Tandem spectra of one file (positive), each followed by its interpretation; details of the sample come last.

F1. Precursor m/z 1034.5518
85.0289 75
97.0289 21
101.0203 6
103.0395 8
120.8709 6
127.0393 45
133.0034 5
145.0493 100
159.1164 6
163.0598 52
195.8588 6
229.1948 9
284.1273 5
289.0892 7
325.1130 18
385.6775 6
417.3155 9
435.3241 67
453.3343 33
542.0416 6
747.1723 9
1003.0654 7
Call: C50H84NO21+; most likely C50H80O21 as [M+NH4]+. No structure assigned. Elutes at 6.0 min.
Peak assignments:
85.0289 C4H5O2+
97.0289 C5H5O2+
103.0395 C4H7O3+
145.0493 C6H9O4+
159.1164 C12H15+
163.0598 C6H11O5+
229.1948 C17H25+
284.1273 C17H18NO3+
325.1130 C12H21O10+
417.3155 C30H41O+
435.3241 C30H43O2+

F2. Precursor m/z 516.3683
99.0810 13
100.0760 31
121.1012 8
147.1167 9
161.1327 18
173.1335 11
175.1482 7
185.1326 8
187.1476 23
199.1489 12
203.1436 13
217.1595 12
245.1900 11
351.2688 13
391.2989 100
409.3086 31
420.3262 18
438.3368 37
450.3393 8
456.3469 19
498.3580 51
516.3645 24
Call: Composition C31H50NO5+; not identified further. Elutes at 6.0 min.
Peak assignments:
99.0810 C6H11O+
100.0760 C5H10NO+
121.1012 C9H13+
147.1167 C11H15+
161.1327 C12H17+
173.1335 C13H17+
175.1482 C13H19+
185.1326 C14H17+
187.1476 C14H19+
199.1489 C15H19+
203.1436 C14H19O+
217.1595 C15H21O+
245.1900 C17H25O+
351.2688 C25H35O+ loss of C6H15NO4
391.2989 C28H39O+ loss of C3H11NO4
409.3086 C28H41O2+ loss of C3H9NO3
420.3262 C29H42NO+ loss of C2H8O4
438.3368 C29H44NO2+ loss of C2H6O3
450.3393 C30H44NO2+ loss of CH6O3
456.3469 C29H46NO3+ loss of C2H4O2
498.3580 C31H48NO4+ loss of H2O
516.3645 precursor

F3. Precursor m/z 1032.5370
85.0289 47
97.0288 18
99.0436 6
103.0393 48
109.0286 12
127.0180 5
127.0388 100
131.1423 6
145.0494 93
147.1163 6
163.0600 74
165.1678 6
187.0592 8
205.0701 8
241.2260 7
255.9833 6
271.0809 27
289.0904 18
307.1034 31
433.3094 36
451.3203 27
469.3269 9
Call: C50H82NO21+; most likely C50H78O21 as [M+NH4]+. No structure assigned. Elutes at 6.0 min.
Peak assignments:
85.0289 C4H5O2+
97.0288 C5H5O2+
99.0436 C5H7O2+
103.0393 C4H7O3+
109.0286 C6H5O2+
131.1423 C8H19O+
145.0494 C6H9O4+
147.1163 C11H15+
163.0600 C6H11O5+
205.0701 C8H13O6+
271.0809 C12H15O7+
307.1034 C12H19O9+
433.3094 C30H41O2+
451.3203 C30H43O3+

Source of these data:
Organism: Hechtia texensis
Instrument: Orbitrap Fusion
Sample: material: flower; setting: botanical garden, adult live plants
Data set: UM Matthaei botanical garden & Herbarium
